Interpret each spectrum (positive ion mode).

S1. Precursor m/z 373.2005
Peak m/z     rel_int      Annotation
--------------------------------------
79.054       18           C6H7+
81.070       20           C6H9+
91.054       14           C7H7+
105.070      19           C8H9+
107.049      20           C7H7O+
109.065      25           C7H9O+
117.070      14           C9H9+
131.086      15
355.190      28           C22H27O4+ (loss of H2O)
373.200      100          C22H29O5+ precursor
ID: Ion formula C22H29O5+; adduct and structure open. Estimated probability 1.00. RT 231 s.

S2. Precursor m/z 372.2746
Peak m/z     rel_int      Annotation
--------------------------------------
58.066       24           C3H8N+
86.096       23           C5H12N+
88.076       46           C4H10NO+
144.138      35           C8H18NO+
158.154      21           C9H20NO+
200.165      22           C11H22NO2+
230.176      31           C12H24NO3+
254.175      19           C14H24NO3+
354.264      20           C20H36NO4+ (loss of H2O)
372.275      100          C20H38NO5+ precursor
ID: Ion formula probably C20H38NO5+. Estimated probability 0.89. RT 228 s.

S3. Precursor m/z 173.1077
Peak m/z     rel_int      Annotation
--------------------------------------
70.065       5            C4H8N+
84.081       6            C5H10N+ (loss of C6H3N)
86.097       11
87.056       4
111.044      4
122.019      8
128.143      7
144.081      100          C10H10N+ (loss of CH3N)
150.015      12
173.108      46           C11H13N2+ precursor
ID: Ion formula C11H13N2+; adduct and structure open. Estimated probability 0.98. RT 132 s.

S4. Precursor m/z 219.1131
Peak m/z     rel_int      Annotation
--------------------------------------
72.081       9            C4H10N+
86.097       11
120.081      23           C8H10N+ (loss of C4H5NO2)
132.102      8
159.092      62           C10H11N2+ (loss of C2H4O2)
160.076      100          C10H10NO+ (loss of C2H5NO)
173.096      7
177.103      37           C10H13N2O+ (loss of C2H2O)
201.102      17           C12H13N2O+ (loss of H2O)
205.214      6
ID: C12H15N2O2+; most likely C12H14N2O2 as [M+H]+. No structure assigned. Likely class: Indoles and derivatives. Estimated probability 0.95. RT 149 s.
Structure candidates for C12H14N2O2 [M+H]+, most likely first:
- N-Acetylserotonin, CC(=O)NCCc1c[nH]c2ccc(O)cc12 (0.11)
- 3a-acetoxyl-1,2,3,3a,8,8a-hexahydropyrrolo-[2,3-b]indol, CC(=O)OC12CCNC1Nc1ccccc12 (0.03)
- none of these (0.86)

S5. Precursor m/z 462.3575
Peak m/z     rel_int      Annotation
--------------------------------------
81.070       12           C6H9+
88.076       100          C4H10NO+
95.086       10           C7H11+
109.101      11           C8H13+
135.117      10
147.117      9
149.132      8            C11H17+
357.279      20           C24H37O2+
444.347      57           C28H46NO3+ (loss of H2O)
462.358      97           C28H48NO4+ precursor
ID: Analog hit: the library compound | CC(NC1CCC2(C)C(C1)CC(O)C1C2CCC2(C)C(C(C)CCC(=O)O)CCC12)C(=O)O | [M+H]+ | delta -1.9793 | +CH2 -O. Likely C28H47NO4, observed as [M+H]+. The link is tentative. RT 294 s.

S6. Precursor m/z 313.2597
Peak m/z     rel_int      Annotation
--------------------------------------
152.143      16           C10H18N+
170.154      16           C10H20NO+
183.117      5
212.176      40           C11H22N3O+
236.201      6            C15H26NO+ (loss of CH7N3O)
253.228      8            C15H29N2O+ (loss of CH4N2O)
254.211      14           C15H28NO2+ (loss of CH5N3)
295.169      10
296.233      14           C16H30N3O2+ (loss of NH3)
313.260      100          C16H33N4O2+ precursor
ID: C16H33N4O2+; most likely C16H32N4O2 as [M+H]+. No structure assigned. Estimated probability 0.88. RT 230 s.

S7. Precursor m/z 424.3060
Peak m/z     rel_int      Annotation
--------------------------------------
58.066       19
81.070       3
93.070       3
95.086       4            C7H11+
119.085      4
159.117      5
335.237      10           C24H31O+ (loss of H11NO4)
353.248      33           C24H33O2+ (loss of H9NO3)
371.258      100          C24H35O3+ (loss of 2 H2O + NH3)
424.305      6            C24H42NO5+ precursor
ID: Ion formula C24H42NO5+; adduct and structure open. Likely class: Steroids and steroid derivatives. Estimated probability 1.00. RT 297 s.

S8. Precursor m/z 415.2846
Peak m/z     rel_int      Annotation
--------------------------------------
97.065       20           C6H9O+
119.086      12           C9H11+
159.117      14
171.116      15           C13H15+
253.195      100          C19H25+
254.203      32           C19H26+•
271.206      47           C19H27O+
379.263      27           C26H35O2+ (loss of 2 H2O)
397.198      33
397.272      34           C26H37O3+ (loss of H2O)
ID: Ion formula probably C26H39O4+. Estimated probability 0.63. RT 292 s.

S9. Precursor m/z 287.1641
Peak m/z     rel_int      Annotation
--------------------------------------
57.034       16
81.070       16           C6H9+
131.086      20
143.086      18           C11H11+
145.101      16
147.081      15           C10H11O+
189.091      18
215.107      17           C14H15O2+ (loss of C4H8O)
269.153      36           C18H21O2+ (loss of H2O)
287.165      100          C18H23O3+ precursor
ID: Level 3: related to the [M+H]+ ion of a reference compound, CCCCC=CC=CC1=C(C=CCCCCC(=O)O)CCC1=O, with -C2H6 (-30.0470 Da). That gives C18H22O3 ([M+H]+). The link is tentative. RT 239 s.

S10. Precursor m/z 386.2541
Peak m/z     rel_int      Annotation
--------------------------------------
69.070       62           C5H9+
79.055       69           C6H7+
81.070       100          C6H9+
93.070       74           C7H9+
95.049       87           C6H7O+
95.086       90           C7H11+
99.080       55           C6H11O+
109.065      68           C7H9O+
135.116      56
200.165      76           C11H22NO2+
ID: Ion formula C20H36NO6+; adduct and structure open. Estimated probability 0.91. RT 248 s.

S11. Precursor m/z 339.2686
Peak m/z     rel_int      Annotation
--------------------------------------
81.070       19           C6H9+
95.086       13           C7H11+
105.070      13           C8H9+
119.085      12           C9H11+
131.085      14
145.101      12
211.148      20           C16H19+
229.159      17           C16H21O+
321.258      61           C24H33+ (loss of H2O)
339.268      100          C24H35O+ precursor
ID: Ion formula probably C24H35O+. Estimated probability 0.77. RT 276 s.

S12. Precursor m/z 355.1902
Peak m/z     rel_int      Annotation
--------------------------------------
79.054       35           C6H7+
81.070       44           C6H9+
91.054       29           C7H7+
93.070       34           C7H9+
105.070      39           C8H9+
109.065      35           C7H9O+
131.086      47
145.101      40
337.179      36
355.191      100          C22H27O4+ precursor
ID: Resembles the [M+H]+ spectrum of Canrenoic acid (CC12CCC(=O)C=C1C=CC1C2CCC2(C)C1CCC2(O)CCC(=O)O, m/z 359.2217); the precursor differs by -H4. Formula C22H26O4, [M+H]+. The formula is firmer than the structure. RT 281 s.

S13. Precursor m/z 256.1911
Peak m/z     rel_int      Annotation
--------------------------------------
58.066       11           C3H8N+
68.970       3
84.081       5            C5H10N+
162.040      4
235.842      4
238.181      11           C14H24NO2+ (loss of H2O)
256.191      100          C14H26NO3+ precursor
ID: Ion formula C14H26NO3+; adduct and structure open. Estimated probability 0.92. RT 183 s.
Structure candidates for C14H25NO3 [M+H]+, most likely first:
- (2,2,6,6-tetramethylpiperidin-4-yl) 3-oxopentanoate, CCC(=O)CC(=O)OC1CC(C)(C)NC(C)(C)C1 (0.09)
- CC1CC(O)(C#CC(C)(O)C(C)O)C(C)CN1C (0.07)
- (2,2,6,6-tetramethylpiperidin-4-yl) 5-oxopentanoate, CC1(C)CC(OC(=O)CCCC=O)CC(C)(C)N1 (0.06)
- none of these (0.78)

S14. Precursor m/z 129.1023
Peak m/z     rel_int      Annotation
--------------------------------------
55.055       20           C4H7+ (loss of C2H6N2O)
72.081       100          C4H10N+ (loss of C2H3NO)
84.045       20           C4H6NO+ (loss of C2H7N)
84.081       93           C5H10N+ (loss of CH3NO)
88.953       11
97.008       95
101.060      13
120.024      41
123.966      12
129.102      34           C6H13N2O+ precursor
ID: Ion formula C6H13N2O+; adduct and structure open. Estimated probability 0.99. RT 128 s.

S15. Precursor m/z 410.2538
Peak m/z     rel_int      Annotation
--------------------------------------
67.055       96           C5H7+
79.054       49           C6H7+
81.070       100          C6H9+
93.070       52           C7H9+
95.049       55           C6H7O+
95.086       48           C7H11+
105.070      58           C8H9+
107.086      52           C8H11+
113.060      64           C6H9O2+
133.101      53
ID: Ion formula C22H36NO6+; adduct and structure open. Estimated probability 0.98. RT 279 s.
Structure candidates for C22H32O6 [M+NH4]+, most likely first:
- CCC=CCC=CCC=CC=CC1CC(C(CC=CCCC(=O)O)OO)OO1 (0.14)
- 11-Hydroperoxy-H4-neuroprostane, CCC=CCC=CCC=CCC(C=CC1C2CC(OO2)C1CCC(=O)O)OO (0.10)
- none of these (0.76)

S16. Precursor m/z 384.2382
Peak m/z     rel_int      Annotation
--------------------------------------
55.055       73           C4H7+
67.055       65           C5H7+
79.054       67           C6H7+
81.070       100          C6H9+
83.086       74           C6H11+
91.054       58           C7H7+
95.049       60           C6H7O+
109.065      61           C7H9O+
111.044      93           C6H7O2+
137.060      71           C8H9O2+
ID: C20H34NO6+; most likely C20H30O6 as [M+NH4]+. No structure assigned. Estimated probability 0.93. RT 231 s.

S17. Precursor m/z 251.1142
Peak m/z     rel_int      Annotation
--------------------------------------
69.070       14           C5H9+
70.065       3
86.097       5            C5H12N+
88.884       3
97.065       6            C6H9O+
110.072      6            C5H8N3+
127.088      4
137.046      100          C5H5N4O+
251.115      21           C11H15N4O3+ precursor
ID: C11H15N4O3+; most likely C11H14N4O3 as [M+H]+. No structure assigned. Estimated probability 0.93. RT 39 s.
Structure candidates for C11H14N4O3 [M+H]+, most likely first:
- O=C(O)CCCCCn1cnc2c(=O)[nH]cnc21 (in silico) (0.18)
- Aristeromycin M, CC1CC(n2cnc3c(=O)[nH]cnc32)C(O)C1O (0.06)
- none of these (0.76)

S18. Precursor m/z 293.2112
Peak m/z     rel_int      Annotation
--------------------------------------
67.055       33           C5H7+
69.070       32           C5H9+
81.070       69           C6H9+
93.070       30           C7H9+
95.049       38           C6H7O+
95.086       52           C7H11+
135.080      33           C9H11O+
151.112      57           C10H15O+
275.201      45           C18H27O2+ (loss of H2O)
293.211      100          C18H29O3+ precursor
ID: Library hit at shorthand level: FA 18:3;O2 | C18H30O4 | [M+H-H2O]+. RT 230 s.

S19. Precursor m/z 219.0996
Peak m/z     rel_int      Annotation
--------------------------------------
91.054       16           C7H7+
105.070      21           C8H9+
117.070      27           C9H9+
131.086      24
145.101      18
159.081      30           C11H11O+ (loss of H5NaO2)
159.117      24
173.096      18
201.128      19
219.100      100          C11H16NaO3+ precursor
ID: Ion formula C11H16NaO3+; adduct and structure open. Another ion of the same compound would help confirm this. Estimated probability 0.98. RT 225 s.

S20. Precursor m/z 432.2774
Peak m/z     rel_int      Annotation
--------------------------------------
69.070       22           C5H9+
81.070       26           C6H9+
83.049       24
83.086       11           C6H11+
95.086       34           C7H11+
109.101      20           C8H13+
121.101      22
123.117      15           C9H15+
126.022      100          C2H8NO3S+
208.064      22
ID: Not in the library, but it fragments like FA 18:2 amide of taurine offset by +44.0262 = +C2H4O. Formula C22H41NO5S, [M+H]+. Treat the relationship as a lead only. RT 274 s.

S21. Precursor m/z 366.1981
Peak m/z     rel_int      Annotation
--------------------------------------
57.034       5            C3H5O+
58.066       16           C3H8N+
73.895       4
79.055       5
86.097       11           C5H12N+
95.085       6            C7H11+
348.187      8            C22H23FN3+ (loss of H2O)
366.196      100          C22H25FN3O+ precursor
ID: C22H25FN3O+ fits the precursor and fragments; [M+H]+ of C22H24FN3O. Structure not assigned. RT 208 s.

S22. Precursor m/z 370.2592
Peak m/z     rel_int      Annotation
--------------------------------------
58.066       21           C3H8N+
72.081       43           C4H10N+
88.076       14           C4H10NO+
97.065       17           C6H9O+
98.060       19           C5H8NO+
116.071      16           C5H10NO2+
184.133      100          C10H18NO2+
224.164      24           C13H22NO2+
242.176      30           C13H24NO3+
370.260      42           C20H36NO5+ precursor
ID: Ion formula C20H36NO5+; adduct and structure open. Estimated probability 0.95. RT 212 s.

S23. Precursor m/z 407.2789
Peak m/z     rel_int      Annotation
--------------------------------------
93.070       21           C7H9+
95.085       29           C7H11+
107.085      20           C8H11+
145.101      22
213.164      20           C16H21+
307.243      21           C23H31+
353.248      56           C24H33O2+ (loss of 3 H2O)
361.273      24           C23H37O3+ (loss of CH2O2)
371.259      100          C24H35O3+ (loss of 2 H2O)
389.268      32           C24H37O4+ (loss of H2O)
ID: C24H39O5+; most likely C24H38O5 as [M+H]+. No structure assigned. Estimated probability 0.84. RT 280 s.
Structure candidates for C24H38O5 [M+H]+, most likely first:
- 3-alpha-7-beta-12-keto, CC(CCC(=O)O)C1CCC2C3C(O)CC4CC(O)CCC4(C)C3CC(=O)C12C (0.30)
- 3alpha,12beta-Dihydroxy-11-oxo-5beta-cholan-24-oic Acid, CC(CCC(=O)O)C1CCC2C3CCC4CC(O)CCC4(C)C3C(=O)C(O)C12C (0.11)
- CC(CCC(=O)O)C1CC(=O)C2C3CCC4CC(O)CCC4(C)C3CC(O)C12C (0.08)
- 3alpha,9alpha-Dihydroxy-11-oxo-5beta-cholan-24-oic Acid, CC(CCC(=O)O)C1CCC2C3CCC4CC(O)CCC4(C)C3(O)C(=O)CC12C (0.06)
- none of these (0.45)

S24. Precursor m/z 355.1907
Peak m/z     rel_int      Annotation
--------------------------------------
81.070       28           C6H9+
91.054       24           C7H7+
93.070       26           C7H9+
109.065      37           C7H9O+
117.070      25           C9H9+
131.086      28
145.101      25
147.080      32           C10H11O+
337.181      36           C22H25O3+ (loss of H2O)
355.191      100          C22H27O4+ precursor
ID: Ion formula C22H27O4+; adduct and structure open. Estimated probability 0.99. RT 232 s.

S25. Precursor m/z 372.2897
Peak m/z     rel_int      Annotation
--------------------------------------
95.085       7            C7H11+
107.086      7            C8H11+
145.101      40
147.117      7
149.133      15           C11H17+
199.148      8            C15H19+
309.258      68           C23H33+ (loss of CH5NO2)
337.253      14           C24H33O+ (loss of H2O + NH3)
355.263      25           C24H35O2+ (loss of NH3)
372.290      100          C24H38NO2+ precursor
ID: Ion formula C24H38NO2+; adduct and structure open. Estimated probability 0.98. RT 257 s.

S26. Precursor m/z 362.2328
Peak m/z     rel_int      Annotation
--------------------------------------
58.066       58           C3H8N+
73.029       3            C3H5O2+
86.096       5            C5H12N+
89.060       6
98.060       4            C5H8NO+
102.067      3
120.080      4            C8H10N+
153.040      3
192.139      3            C12H18NO+
362.233      100          C21H32NO4+ precursor
ID: Ion formula probably C21H32NO4+. Estimated probability 0.83. RT 194 s.

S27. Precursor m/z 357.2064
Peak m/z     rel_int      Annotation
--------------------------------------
79.054       43           C6H7+
91.054       30           C7H7+
93.070       40           C7H9+
105.070      32           C8H9+
107.049      41           C7H7O+
129.070      33           C10H9+
131.086      31
143.086      29           C11H11+
339.195      56           C22H27O3+ (loss of H2O)
357.206      100          C22H29O4+ precursor
ID: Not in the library, but it fragments like Gestoden (C#CC1(O)C=CC2C3CC=C4CC(=O)CCC4C3CCC21CC) offset by +46.0055 = +CH2O2. So [M+H]+ of C22H28O4. The formula is firmer than the structure. RT 232 s.

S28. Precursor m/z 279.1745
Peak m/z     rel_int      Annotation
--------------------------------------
67.055       17           C5H7+
81.070       19           C6H9+
91.054       17           C7H7+
95.085       18           C7H11+
105.070      15           C8H9+
195.117      17           C15H15+ (loss of C5H8O)
219.117      17           C17H15+ (loss of C3H8O)
235.148      15           C18H19+ (loss of C2H4O)
261.163      35           C20H21+ (loss of H2O)
279.174      100          C20H23O+ precursor
ID: Precursor ion composition C20H23O+; no structure assigned. RT 273 s.

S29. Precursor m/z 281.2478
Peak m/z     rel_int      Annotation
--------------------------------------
67.055       95           C5H7+
69.070       67           C5H9+
81.070       100          C6H9+
93.070       52           C7H9+
95.086       93           C7H11+
109.101      62           C8H13+
111.080      36           C7H11O+
165.127      41
263.180      53
281.247      61           C18H33O2+ precursor
ID: [M+H]+ of C18H32O2. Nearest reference: FA 18:2; the fit is partial. Alternative with the same formula: Chaulmoogric Acid. RT 270 s.

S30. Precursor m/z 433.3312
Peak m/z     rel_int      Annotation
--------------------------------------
81.070       27           C6H9+
109.101      34           C8H13+
145.101      54
159.117      28
169.102      37           C13H13+
171.117      30           C13H15+
251.180      52
379.299      31           C27H39O+ (loss of 3 H2O)
397.310      100          C27H41O2+ (loss of 2 H2O)
415.320      57           C27H43O3+ (loss of H2O)
ID: Level 3: related to the [M+H-H2O]+ ion of 2alpha,3beta,12alpha,21,24(R),25-Hexahydroxylanost-8-ene, CC(C)(O)C(O)CCC(CO)C1CCC2(C)C3=C(CC(O)C12C)C1(C)CC(O)C(O)C(C)(C)C1CC3, with -C3H6O (-58.0419 Da). Ion formula C27H45O4+. Treat the relationship as a lead only. RT 284 s.

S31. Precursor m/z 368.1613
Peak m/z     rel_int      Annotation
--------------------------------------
72.081       12           C4H10N+
130.065      15           C9H8N+
132.081      12           C9H10N+
136.076      100          C8H10NO+
144.081      15           C10H10N+
159.092      38           C10H11N2+
188.070      45           C11H10NO2+
205.097      25           C11H13N2O2+
283.142      23
351.134      14           C20H19N2O4+ (loss of NH3)
ID: C20H22N3O4+; most likely C20H21N3O4 as [M+H]+. No structure assigned. Estimated probability 0.97. RT 157 s.
Structure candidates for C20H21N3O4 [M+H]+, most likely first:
- YW dipeptide, NC(Cc1ccc(O)cc1)C(=O)NC(Cc1c[nH]c2ccccc12)C(=O)O (0.50)
- Tryptophyltyrosine, NC(Cc1c[nH]c2ccccc12)C(=O)NC(Cc1ccc(O)cc1)C(=O)O (0.09)
- NC(Cc1ccc(O)cc1)C(=O)OC(=O)C(N)Cc1c[nH]c2ccccc12 (0.07)
- NC(Cc1ccc(OC(=O)C(N)Cc2c[nH]c3ccccc23)cc1)C(=O)O (0.03)
- none of these (0.31)

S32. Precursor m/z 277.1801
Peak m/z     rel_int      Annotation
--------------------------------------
67.055       70           C5H7+
79.054       77           C6H7+
81.070       94           C6H9+
93.070       100          C7H9+
95.086       85           C7H11+
107.086      85           C8H11+
119.086      65           C9H11+
121.101      77
259.169      66           C17H23O2+ (loss of H2O)
277.180      95           C17H25O3+ precursor
ID: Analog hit: FA 18:3;O2 | [M+H-H2O]+ | delta -16.0313 | -CH4. That gives C17H25O3+. The link is tentative. RT 289 s.

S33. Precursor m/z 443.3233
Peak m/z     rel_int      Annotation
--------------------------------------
70.065       9            C4H8N+
72.081       63           C4H10N+
84.081       8            C5H10N+
86.097       100          C5H12N+
171.149      10           C9H19N2O+
185.165      39           C10H21N2O+
199.145      11           C10H19N2O2+
213.160      31           C11H21N2O2+
231.170      23           C11H23N2O3+
245.187      10           C12H25N2O3+
ID: C22H43N4O5+; most likely C22H42N4O5 as [M+H]+. No structure assigned. Estimated probability 0.98. RT 192 s.

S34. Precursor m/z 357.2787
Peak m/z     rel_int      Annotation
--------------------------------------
81.070       33           C6H9+
93.070       24           C7H9+
95.086       30           C7H11+
105.070      24           C8H9+
109.101      22           C8H13+
119.086      23           C9H11+
147.117      23
198.185      22
339.196      24
357.279      100          C24H37O2+ precursor
ID: Ion formula C24H37O2+; adduct and structure open. Estimated probability 0.98. RT 249 s.

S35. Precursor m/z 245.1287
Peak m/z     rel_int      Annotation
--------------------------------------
55.055       4            C4H7+
58.066       68           C3H8N+
59.069       18
82.065       3            C5H8N+
86.097       50           C5H12N+
130.065      6            C9H8N+
144.045      3            C9H6NO+
145.076      9            C9H9N2+
186.091      4            C12H12NO+ (loss of C2H5NO)
245.128      100          C14H17N2O2+ precursor
ID: Ion formula C14H17N2O2+; adduct and structure open. Estimated probability 0.95. RT 151 s.

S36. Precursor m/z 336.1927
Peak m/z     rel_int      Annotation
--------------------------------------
72.081       3
84.081       5            C5H10N+
86.097       59           C5H12N+
120.081      45           C8H10N+
143.118      100          C7H15N2O+
166.086      36           C9H12NO2+
171.113      16           C8H15N2O2+
246.845      3
248.308      3
264.075      3
ID: C17H26N3O4+; most likely C17H25N3O4 as [M+H]+. No structure assigned. Estimated probability 1.00. RT 184 s.
Structure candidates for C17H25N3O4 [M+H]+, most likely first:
- Gly-Leu-Phe, CC(C)CC(NC(=O)CN)C(=O)NC(Cc1ccccc1)C(=O)O (0.20)
- Leu-Gly-Phe, CC(C)CC(N)C(=O)NCC(=O)NC(Cc1ccccc1)C(=O)O (0.05)
- Val-Ala-Phe, CC(NC(=O)C(N)C(C)C)C(=O)NC(Cc1ccccc1)C(=O)O (0.04)
- none of these (0.71)

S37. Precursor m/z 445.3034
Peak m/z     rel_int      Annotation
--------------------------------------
72.081       48           C4H10N+
74.060       36           C3H8NO+
86.097       100          C5H12N+
150.091      91           C9H12NO+
185.165      68           C10H21N2O+
187.144      30           C9H19N2O2+
190.122      64           C12H16NO+
213.160      26           C11H21N2O2+
233.150      73           C10H21N2O4+
235.144      40           C13H19N2O2+
ID: C21H41N4O6+; most likely C21H40N4O6 as [M+H]+. No structure assigned. Estimated probability 0.93. RT 179 s.

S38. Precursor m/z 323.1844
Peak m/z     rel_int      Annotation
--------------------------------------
67.055       45           C5H7+
79.055       58           C6H7+
81.070       91           C6H9+
93.070       72           C7H9+
95.085       52           C7H11+
105.070      56           C8H9+
109.065      100          C7H9O+
161.096      57           C11H13O+
195.116      44
287.165      46
ID: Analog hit: 18-hydroxycortisol | CC12CCC(=O)C=C1CCC1C2C(O)CC2(CO)C1CCC2(O)C(=O)CO | [M+H]+ | delta -56.0262 | -C3H4O. That gives C18H26O5 ([M+H]+). The formula is firmer than the structure. RT 233 s.

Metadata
Source given for the study: environmental samples
Mass spectrometer: Q Exactive
Method: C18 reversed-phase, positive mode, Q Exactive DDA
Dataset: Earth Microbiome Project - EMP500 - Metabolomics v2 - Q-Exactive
